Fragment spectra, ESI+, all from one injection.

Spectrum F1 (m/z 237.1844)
93.0706: 16 C7H9+ | 107.0860: 28 C8H11+ | 109.1015: 22 C8H13+ | 119.0858: 24 C9H11+ | 121.1015: 24 C9H13+ |
131.0855: 18 | 133.1010: 17 C10H13+ | 135.0806: 19 C9H11O+ | 135.1169: 20 C10H15+ | 145.1011: 22 |
149.0961: 25 C10H13O+ | 151.1118: 100 C10H15O+ | 159.1169: 25 C12H15+ | 163.0756: 24 | 163.1119: 33 C11H15O+ |
177.0913: 33 | 177.1277: 32 C12H17O+ | 205.0858: 19 | 205.1223: 24 | 219.1384: 23 |
219.1746: 25 C15H23O+ | 237.1861: 23 C15H25O2+ (precursor)
Interpretation: Ion formula C15H25O2+; adduct and structure open. (p = 1.00). Retention time: 291 s.

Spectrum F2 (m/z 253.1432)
95.0496: 20 C6H7O+ | 105.0705: 18 C8H9+ | 107.0860: 25 C8H11+ | 115.0758: 100 C6H11O2+ | 119.0859: 36 C9H11+ |
121.1017: 16 C9H13+ | 133.1013: 52 C10H13+ | 137.0600: 94 C8H9O2+ | 137.0962: 25 C9H13O+ | 139.0755: 28 C8H11O2+ |
147.1171: 29 C11H15+ | 151.1121: 42 C10H15O+ | 161.0963: 90 C11H13O+ | 169.0861: 16 C9H13O3+ | 175.1120: 64 C12H15O+ |
179.1068: 73 C11H15O2+ | 193.1225: 64 C12H17O2+ | 203.1067: 37 C13H15O2+ | 211.0965: 44 C11H15O4+ | 221.1175: 72 C13H17O3+ |
235.1697: 23 | 253.1442: 24 C14H21O4+ (precursor)
Interpretation: Ion formula C14H21O4+; adduct and structure open. (p = 1.00). Retention time: 286 s.

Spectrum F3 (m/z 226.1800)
79.0550: 8 C6H7+ | 81.0705: 22 C6H9+ | 83.0862: 20 C6H11+ | 91.0549: 100 C7H7+ | 93.0707: 10 C7H9+ |
95.0863: 17 C7H11+ | 97.1018: 12 C7H13+ | 107.0860: 14 C8H11+ | 114.9567: 18 | 115.9647: 11 |
116.9724: 9 | 117.9800: 18 | 121.1018: 12 C9H13+ | 143.9592: 9 | 148.0764: 12 |
161.9699: 23 | 163.1484: 29 C12H19+ | 173.1334: 9 C13H17+ | 180.1749: 52 C12H22N+ | 181.1017: 10 |
208.1700: 11 C13H22NO+ | 226.1803: 69 C13H24NO2+ (precursor)
Interpretation: Ion formula C13H24NO2+; adduct and structure open. (p = 0.98). Retention time: 300 s.

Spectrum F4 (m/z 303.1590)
105.0704: 12 C8H9+ | 119.0859: 12 C9H11+ | 133.1015: 15 C10H13+ | 159.0807: 12 C11H11O+ | 173.0967: 14 C12H13O+ |
183.1170: 13 C14H15+ | 187.1122: 15 C13H15O+ | 201.1281: 15 C14H17O+ | 215.1070: 17 C14H15O2+ | 215.1439: 13 C15H19O+ |
225.1275: 16 C16H17O+ | 229.0861: 16 C14H13O3+ | 229.1221: 23 C15H17O2+ | 243.1016: 26 C15H15O3+ | 243.1383: 30 C16H19O2+ |
257.1541: 19 C17H21O2+ | 271.0607: 24 | 271.0970: 16 | 271.1307: 13 | 285.1490: 42 C18H21O3+ |
285.1852: 19 | 303.1593: 100 C18H23O4+ (precursor)
Interpretation: Ion formula C18H23O4+; adduct and structure open. (p = 0.99). Retention time: 289 s.

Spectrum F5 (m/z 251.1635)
107.0860: 17 C8H11+ | 119.0858: 18 C9H11+ | 121.1016: 21 C9H13+ | 135.0806: 16 C9H11O+ | 145.1012: 29 C11H13+ |
147.1170: 19 C11H15+ | 149.0599: 18 C9H9O2+ | 149.0965: 21 C10H13O+ | 151.0756: 44 C9H11O2+ | 159.1169: 18 C12H15+ |
163.0756: 33 C10H11O2+ | 163.1118: 20 C11H15O+ | 173.1326: 17 C13H17+ | 177.0914: 24 C11H13O2+ | 191.1069: 46 C12H15O2+ |
191.1433: 23 C13H19O+ | 205.1589: 24 C14H21O+ | 219.0656: 32 | 219.1012: 20 | 219.1372: 18 |
233.1539: 41 C15H21O2+ | 251.1647: 100 C15H23O3+ (precursor)
Interpretation: Likely formula C15H22O3 ([M+H]+, ion C15H23O3+). (p = 0.77). Retention time: 297 s.

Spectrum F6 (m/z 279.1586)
131.0860: 28 C10H11+ | 133.1015: 25 C10H13+ | 145.1014: 37 C11H13+ | 159.0807: 39 C11H11O+ | 159.1170: 45 C12H15+ |
173.0963: 37 C12H13O+ | 173.1328: 45 C13H17+ | 177.0910: 33 C11H13O2+ | 177.1276: 25 C12H17O+ | 187.1120: 43 C13H15O+ |
201.0913: 28 C13H13O2+ | 201.1277: 63 C14H17O+ | 205.0860: 38 C12H13O3+ | 205.1227: 43 C13H17O2+ | 219.1026: 64 C13H15O3+ |
219.1380: 82 C14H19O2+ | 229.1225: 35 C15H17O2+ | 233.1537: 37 C15H21O2+ | 247.0966: 31 | 247.1331: 100 C15H19O3+ |
261.1491: 56 C16H21O3+ | 279.1596: 84 C16H23O4+ (precursor)
Interpretation: Ion formula C16H23O4+; adduct and structure open. (p = 1.00). Retention time: 284 s.

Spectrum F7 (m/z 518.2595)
83.0498: 44 C5H7O+ | 85.0291: 68 C4H5O2+ | 85.0657: 7 C5H9O+ | 99.0451: 12 C5H7O2+ | 107.0865: 9 C8H11+ |
111.0446: 41 C6H7O2+ | 119.0500: 8 C8H7O+ | 119.0868: 7 C9H11+ | 123.0812: 7 C8H11O+ | 127.0399: 10 C6H7O3+ |
129.0551: 19 C6H9O3+ | 133.1020: 7 C10H13+ | 145.1022: 8 C11H13+ | 147.1179: 8 C11H15+ | 149.0606: 8 C9H9O2+ |
151.0762: 9 C9H11O2+ | 161.0966: 7 C11H13O+ | 165.0556: 7 C9H9O3+ | 171.0654: 100 C8H11O4+ | 179.0712: 8 C10H11O3+ |
181.0873: 8 C10H13O3+ | 273.1346: 9 C13H21O6+
Interpretation: Likely formula C24H36O11 ([M+NH4]+, ion C24H40NO11+). (p = 0.98). Retention time: 290 s.

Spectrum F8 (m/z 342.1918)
145.1014: 23 C11H13+ | 147.1168: 13 C11H15+ | 159.0807: 7 C11H11O+ | 159.1170: 99 C12H15+ | 173.0962: 10 C12H13O+ |
187.1117: 13 C13H15O+ | 191.1069: 7 C12H15O2+ | 205.1228: 18 C13H17O2+ | 215.1071: 15 C14H15O2+ | 219.1381: 100 C14H19O2+ |
233.1171: 16 C14H17O3+ | 247.1327: 18 C15H19O3+ | 261.1129: 12 C15H17O4+ | 265.1436: 13 C15H21O4+ | 275.1289: 15 C16H19O4+ |
275.1642: 8 | 279.1593: 8 C16H23O4+ | 293.1391: 52 C16H21O5+ | 293.1745: 8 | 307.1551: 44 C17H23O5+ |
307.1902: 7 | 325.1652: 16 C17H25O6+
Interpretation: Likely formula C17H24O6 ([M+NH4]+, ion C17H28NO6+). (p = 0.95). Retention time: 296 s.

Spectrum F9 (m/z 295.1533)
105.0704: 37 C8H9+ | 107.0860: 55 C8H11+ | 119.0859: 42 C9H11+ | 121.1015: 36 C9H13+ | 131.0858: 72 C10H11+ |
133.1013: 43 C10H13+ | 147.0804: 36 C10H11O+ | 147.1172: 44 C11H15+ | 149.0963: 54 C10H13O+ | 157.1013: 44 C12H13+ |
161.0962: 50 C11H13O+ | 175.0757: 41 C11H11O2+ | 175.1119: 87 C12H15O+ | 189.0914: 48 C12H13O2+ | 189.1277: 43 C13H17O+ |
203.1069: 100 C13H15O2+ | 217.1229: 80 C14H17O2+ | 221.1170: 45 | 235.0956: 46 | 235.1327: 77 C14H19O3+ |
245.1177: 51 C15H17O3+ | 263.1285: 96 C15H19O4+
Interpretation: Likely formula C16H22O5 ([M+H]+, ion C16H23O5+). (p = 0.87). Retention time: 284 s.

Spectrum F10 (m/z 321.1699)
121.1015: 38 C9H13+ | 159.0804: 38 C11H11O+ | 159.1168: 39 C12H15+ | 173.0966: 47 C12H13O+ | 173.1326: 37 C13H17+ |
183.1168: 41 C14H15+ | 187.1120: 80 C13H15O+ | 201.0912: 50 C13H13O2+ | 201.1276: 82 C14H17O+ | 215.1072: 42 C14H15O2+ |
215.1435: 43 C15H19O+ | 229.0866: 50 | 229.1225: 78 C15H17O2+ | 243.1388: 59 C16H19O2+ | 261.1117: 51 |
261.1504: 79 C16H21O3+ | 271.1347: 38 C17H19O3+ | 280.1890: 40 | 289.1087: 52 | 289.1453: 80 C17H21O4+ |
303.1608: 46 C18H23O4+ | 321.1700: 100 C18H25O5+ (precursor)
Interpretation: Ion formula C18H25O5+; adduct and structure open. (p = 0.98). Retention time: 298 s.

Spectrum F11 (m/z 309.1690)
119.0860: 30 C9H11+ | 133.1016: 30 C10H13+ | 147.0805: 29 C10H11O+ | 147.1170: 37 C11H15+ | 157.1016: 27 C12H13+ |
161.0965: 45 C11H13O+ | 171.1170: 57 C13H15+ | 175.1118: 50 C12H15O+ | 189.0914: 39 C12H13O2+ | 189.1277: 66 C13H17O+ |
199.1122: 57 C14H15O+ | 203.1063: 35 | 217.1226: 86 C14H17O2+ | 231.1380: 66 C15H19O2+ | 235.0959: 31 |
235.1323: 33 | 245.1176: 26 C15H17O3+ | 249.1489: 57 C15H21O3+ | 259.1338: 27 C16H19O3+ | 277.1080: 33 |
277.1441: 100 C16H21O4+ | 309.1713: 38 C17H25O5+ (precursor)
Interpretation: Ion formula C17H25O5+; adduct and structure open. (p = 1.00). Retention time: 302 s.

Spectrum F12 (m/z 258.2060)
81.0706: 11 C6H9+ | 83.0862: 8 C6H11+ | 93.0704: 4 C7H9+ | 95.0861: 9 C7H11+ | 97.0654: 3 |
97.1017: 6 C7H13+ | 107.0859: 9 C8H11+ | 109.1016: 2 | 111.0808: 3 | 121.1015: 7 C9H13+ |
124.1123: 2 | 131.0857: 3 | 135.1169: 2 | 163.1482: 23 C12H19+ | 173.1326: 9 C13H17+ |
180.1748: 26 C12H22N+ | 181.1588: 11 C12H21O+ | 191.1432: 2 | 198.1853: 4 C12H24NO+ | 208.1697: 12 C13H22NO+ |
226.1802: 100 C13H24NO2+ | 258.2060: 2 C14H28NO3+ (precursor)
Interpretation: Likely formula C14H27NO3 ([M+H]+, ion C14H28NO3+). Likely class: Fatty Acyls. (p = 0.99). Retention time: 298 s.
Candidates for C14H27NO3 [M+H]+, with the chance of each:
  COC(=O)CCCCCCCCCCCC(N)=O (in silico), p=0.09
  14-amino-14-oxotetradecanoic acid, NC(=O)CCCCCCCCCCCCC(=O)O (in silico), p=0.03
  something else, p=0.88

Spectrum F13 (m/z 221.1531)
91.0548: 8 C7H7+ | 93.0705: 8 C7H9+ | 95.0860: 6 C7H11+ | 97.0655: 8 C6H9O+ | 105.0705: 20 C8H9+ |
107.0860: 35 C8H11+ | 119.0858: 19 C9H11+ | 121.1016: 9 C9H13+ | 125.0964: 100 C8H13O+ | 133.1014: 88 C10H13+ |
135.0804: 8 C9H11O+ | 147.0806: 16 C10H11O+ | 147.1169: 16 C11H15+ | 151.1119: 11 C10H15O+ | 161.0963: 59 C11H13O+ |
161.1326: 22 C12H17+ | 175.1484: 7 C13H19+ | 185.1327: 8 C14H17+ | 189.0912: 9 | 203.1066: 7 |
203.1434: 89 C14H19O+ | 221.1538: 50 C14H21O2+ (precursor)
Interpretation: Ion formula C14H21O2+; adduct and structure open. (p = 1.00). Retention time: 290 s.

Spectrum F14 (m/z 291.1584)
133.1017: 17 C10H13+ | 157.1013: 19 C12H13+ | 163.0756: 21 C10H11O2+ | 171.1171: 27 C13H15+ | 175.1120: 15 C12H15O+ |
185.0963: 18 C13H13O+ | 189.0912: 19 C12H13O2+ | 189.1276: 20 C13H17O+ | 199.0748: 15 | 199.1122: 27 C14H15O+ |
203.1069: 20 C13H15O2+ | 213.0922: 19 C14H13O2+ | 213.1276: 31 C15H17O+ | 217.0868: 40 C13H13O3+ | 217.1212: 34 |
231.1020: 100 C14H15O3+ | 231.1376: 54 | 259.0973: 84 | 259.1335: 55 C16H19O3+ | 273.1537: 21 |
273.1805: 21 | 291.1592: 62 C17H23O4+ (precursor)
Interpretation: Ion formula C17H23O4+; adduct and structure open. (p = 1.00). Retention time: 302 s.

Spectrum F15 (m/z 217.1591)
77.0063: 11 | 91.0218: 11 | 97.1016: 9 C7H13+ | 99.0811: 10 C6H11O+ | 105.0704: 13 C8H9+ |
107.0858: 8 C8H11+ | 119.0858: 14 C9H11+ | 133.1012: 16 C10H13+ | 143.0855: 13 C11H11+ | 145.1014: 29 C11H13+ |
147.1168: 9 C11H15+ | 157.1015: 31 C12H13+ | 159.1169: 21 C12H15+ | 161.0966: 13 C11H13O+ | 171.1173: 19 C13H15+ |
173.1322: 9 C13H17+ | 175.1119: 25 C12H15O+ | 189.0909: 10 | 189.1271: 13 | 199.1118: 28 |
199.1484: 14 C15H19+ | 217.1599: 100 C15H21O+ (precursor)
Interpretation: Ion formula C15H21O+; adduct and structure open. (p = 0.97). Retention time: 296 s.

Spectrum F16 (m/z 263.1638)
107.0860: 9 C8H11+ | 119.0859: 13 C9H11+ | 133.1015: 8 C10H13+ | 143.0862: 8 C11H11+ | 147.0809: 8 C10H11O+ |
147.1173: 8 C11H15+ | 157.1014: 12 C12H13+ | 161.0962: 14 C11H13O+ | 171.1170: 9 C13H15+ | 175.1122: 26 C12H15O+ |
185.0966: 11 C13H13O+ | 185.1327: 10 C14H17+ | 189.0909: 10 C12H13O2+ | 189.1274: 10 C13H17O+ | 203.1071: 18 C13H15O2+ |
203.1434: 70 C14H19O+ | 217.1225: 9 C14H17O2+ | 231.1026: 11 | 231.1382: 13 C15H19O2+ | 245.1174: 7 |
245.1539: 11 C16H21O2+ | 263.1648: 100 C16H23O3+ (precursor)
Interpretation: Ion formula C16H23O3+; adduct and structure open. (p = 1.00). Retention time: 301 s.

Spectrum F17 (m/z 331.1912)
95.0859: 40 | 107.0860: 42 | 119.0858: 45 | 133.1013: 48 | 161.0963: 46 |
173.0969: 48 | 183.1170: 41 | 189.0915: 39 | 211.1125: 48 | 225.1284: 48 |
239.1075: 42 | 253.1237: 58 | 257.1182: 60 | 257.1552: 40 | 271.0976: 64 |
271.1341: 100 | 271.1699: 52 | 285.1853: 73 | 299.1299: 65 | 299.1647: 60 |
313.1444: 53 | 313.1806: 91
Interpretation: No annotation. Retention time: 287 s.

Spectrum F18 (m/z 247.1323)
119.0859: 11 C9H11+ | 124.0873: 91 | 131.0857: 4 | 145.1013: 6 C11H13+ | 159.0808: 7 C11H11O+ |
159.1171: 6 C12H15+ | 168.0934: 4 | 169.1014: 62 C13H13+ | 171.0807: 12 C12H11O+ | 173.0962: 6 C12H13O+ |
173.1327: 4 | 183.1171: 29 C14H15+ | 187.0763: 5 C12H11O2+ | 187.1120: 22 C13H15O+ | 189.0914: 4 |
193.1016: 6 C15H13+ | 196.0884: 4 | 201.1276: 6 C14H17O+ | 211.1120: 100 C15H15O+ | 215.1066: 4 |
229.1226: 32 C15H17O2+ | 247.1332: 96 C15H19O3+ (precursor)
Interpretation: Ion formula C15H19O3+; adduct and structure open. (p = 1.00). Retention time: 293 s.

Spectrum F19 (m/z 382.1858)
99.0446: 43 C5H7O2+ | 182.0816: 37 C9H12NO3+ | 208.0966: 43 | 210.1132: 68 C11H16NO3+ | 266.1396: 49 C14H20NO4+ |
273.1129: 47 C16H17O4+ | 273.1465: 35 | 276.1230: 70 C15H18NO4+ | 287.1647: 59 C18H23O3+ | 301.1804: 40 |
305.1386: 59 C17H21O5+ | 315.1601: 51 | 319.1906: 37 | 329.1753: 38 | 333.1337: 52 C18H21O6+ |
333.1708: 65 | 346.1668: 68 C19H24NO5+ | 347.1858: 80 | 364.1765: 100 C19H26NO6+ | 365.1575: 41 |
365.1968: 54 | 382.1869: 87 C19H28NO7+ (precursor)
Interpretation: Ion formula C19H28NO7+; adduct and structure open. (p = 0.90). Retention time: 289 s.

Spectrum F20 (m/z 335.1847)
137.0598: 47 C8H9O2+ | 159.1168: 44 C12H15+ | 165.0551: 61 C9H9O3+ | 173.0965: 35 C12H13O+ | 187.1122: 44 C13H15O+ |
201.0909: 46 C13H13O2+ | 215.1072: 59 C14H15O2+ | 215.1431: 37 C15H19O+ | 229.1220: 45 | 243.1020: 51 |
243.1383: 39 C16H19O2+ | 257.1182: 50 C16H17O3+ | 257.1536: 67 C17H21O2+ | 261.1121: 48 C15H17O4+ | 275.1284: 61 C16H19O4+ |
275.1644: 50 C17H23O3+ | 285.1491: 39 C18H21O3+ | 289.1807: 40 C18H25O3+ | 303.1238: 49 | 303.1599: 87 C18H23O4+ |
317.1755: 69 C19H25O4+ | 335.1855: 100 C19H27O5+ (precursor)
Interpretation: Ion formula C19H27O5+; adduct and structure open. (p = 1.00). Retention time: 285 s.

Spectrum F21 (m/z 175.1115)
79.0550: 2 C6H7+ | 81.0704: 1 C6H9+ | 91.0549: 3 C7H7+ | 95.0501: 1 C6H7O+ | 105.0704: 12 C8H9+ |
117.0701: 1 C9H9+ | 119.0859: 8 C9H11+ | 121.0652: 3 C8H9O+ | 129.0701: 2 C10H9+ | 131.0856: 2 C10H11+ |
133.0651: 9 C9H9O+ | 133.1014: 6 C10H13+ | 141.0695: 1 C11H9+ | 142.0779: 13 C11H10+• | 145.0652: 1 C10H9O+ |
145.1014: 13 C11H13+ | 146.0727: 2 C10H10O+• | 147.0807: 7 C10H11O+ | 147.1170: 14 C11H15+ | 157.1014: 13 C12H13+ |
160.0885: 6 C11H12O+• | 175.1120: 100 C12H15O+ (precursor)
Interpretation: Ion formula C12H15O+; adduct and structure open. (p = 1.00). Retention time: 290 s.

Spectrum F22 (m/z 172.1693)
81.0706: 1 C6H9+ | 83.0860: 1 C6H11+ | 85.1015: 1 C6H13+ | 88.0764: 24 C4H10NO+ | 89.9403: 3 |
91.0545: 1 | 95.0859: 2 C7H11+ | 101.1158: 1 | 102.0919: 14 C5H12NO+ | 107.9508: 2 |
109.1017: 12 C8H13+ | 110.9453: 1 | 111.0807: 1 | 116.1074: 3 C6H14NO+ | 124.9525: 1 |
125.9617: 1 | 130.1230: 1 | 130.9666: 9 | 148.9773: 10 | 155.1070: 1 |
172.1698: 100 C10H22NO+ (precursor)
Interpretation: Likely formula C10H21NO ([M+H]+, ion C10H22NO+). (p = 0.98). Retention time: 299 s.
Candidates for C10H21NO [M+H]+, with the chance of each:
  Decanamide, CCCCCCCCCC(N)=O, p=0.12
  N,N-Dimethyloctanamide, CCCCCCCC(=O)N(C)C, p=0.07
  something else, p=0.81

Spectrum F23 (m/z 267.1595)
93.0705: 79 C7H9+ | 105.0704: 41 C8H9+ | 107.0861: 42 C8H11+ | 119.0859: 56 C9H11+ | 121.1013: 41 C9H13+ |
133.1015: 91 C10H13+ | 147.0806: 40 C10H11O+ | 147.1170: 71 C11H15+ | 161.1326: 46 C12H17+ | 165.0912: 44 C10H13O2+ |
175.1119: 96 C12H15O+ | 189.1275: 100 C13H17O+ | 193.1228: 42 C12H17O2+ | 203.1435: 48 C14H19O+ | 207.1014: 43 C12H15O3+ |
207.1381: 93 C13H19O2+ | 217.1226: 91 C14H17O2+ | 221.1537: 54 C14H21O2+ | 231.1383: 42 C15H19O2+ | 235.1331: 90 C14H19O3+ |
249.1485: 65 C15H21O3+ | 267.1602: 40 C15H23O4+ (precursor)
Interpretation: Ion formula C15H23O4+; adduct and structure open. (p = 1.00). Retention time: 295 s.

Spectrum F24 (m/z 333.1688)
95.0861: 23 C7H11+ | 107.0864: 23 C8H11+ | 121.1016: 23 C9H13+ | 135.0808: 23 C9H11O+ | 157.1017: 24 C12H13+ |
179.0709: 26 C10H11O3+ | 185.0965: 23 C13H13O+ | 199.1122: 30 C14H15O+ | 213.1275: 32 C15H17O+ | 227.1430: 30 C16H19O+ |
241.1223: 30 C16H17O2+ | 255.1386: 38 C17H19O2+ | 259.1336: 33 C16H19O3+ | 273.1129: 35 C16H17O4+ | 273.1491: 51 C17H21O3+ |
273.1854: 36 | 301.1080: 23 | 301.1441: 37 C18H21O4+ | 301.1800: 32 | 315.1593: 29 C19H23O4+ |
315.1964: 32 | 333.1692: 100 C19H25O5+ (precursor)
Interpretation: Ion formula C19H25O5+; adduct and structure open. (p = 1.00). Retention time: 292 s.

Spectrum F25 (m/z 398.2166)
133.1020: 19 C10H13+ | 159.1168: 27 C12H15+ | 187.1127: 20 C13H15O+ | 201.0922: 18 C13H13O2+ | 215.0706: 50 C13H11O3+ |
229.0869: 30 | 229.1222: 49 | 243.1396: 26 | 257.1182: 20 | 271.1339: 61 C17H19O3+ |
275.1288: 24 | 285.1497: 20 C18H21O3+ | 289.1451: 37 C17H21O4+ | 303.1604: 41 C18H23O4+ | 317.1399: 35 C18H21O5+ |
321.1717: 57 C18H25O5+ | 331.1554: 40 C19H23O5+ | 331.1923: 25 | 349.1647: 100 C19H25O6+ | 363.1809: 29 C20H27O6+ |
363.2186: 23 | 381.1929: 26 C20H29O7+
Interpretation: Likely formula C20H28O7 ([M+NH4]+, ion C20H32NO7+). (p = 0.97). Retention time: 297 s.

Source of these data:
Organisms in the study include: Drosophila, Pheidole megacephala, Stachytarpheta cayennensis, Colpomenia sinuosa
MS platform: Q Exactive
Material: seawater dissolved organic matter
Method: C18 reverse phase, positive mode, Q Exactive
Extract: methanol (100%)
Latitude and longitude as deposited: 21.64 N, 158.06 W
Dataset: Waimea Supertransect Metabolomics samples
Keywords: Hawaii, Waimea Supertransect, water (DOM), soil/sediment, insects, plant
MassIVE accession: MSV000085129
